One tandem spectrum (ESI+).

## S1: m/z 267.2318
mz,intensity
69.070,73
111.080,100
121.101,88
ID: The ion is C17H31O2+. (p = 0.97). Observed at 1.6 min. Collision energy 30.
Peaks:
- 121.101 C9H13+
- 111.080 C7H11O+
- 69.070 C5H9+
Candidates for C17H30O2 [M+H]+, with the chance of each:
- 5-[1-(3,3-dimethylcyclohexyl)ethoxy]-5-methylhex-3-en-2-one, CC(=O)C=CC(C)(C)OC(C)C1CCCC(C)(C)C1: 0.18
- 2-cyclohex-3-en-1-yl-5-ethyl-4-pentyl-1,3-dioxane, CCCCCC1OC(C2CC=CCC2)OCC1CC: 0.07
- other: 0.75

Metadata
Acquired on: Thermo Orbitrap ID-X Tribrid
Method: positive mode lipidomics, C18
Run type: pooled QC
This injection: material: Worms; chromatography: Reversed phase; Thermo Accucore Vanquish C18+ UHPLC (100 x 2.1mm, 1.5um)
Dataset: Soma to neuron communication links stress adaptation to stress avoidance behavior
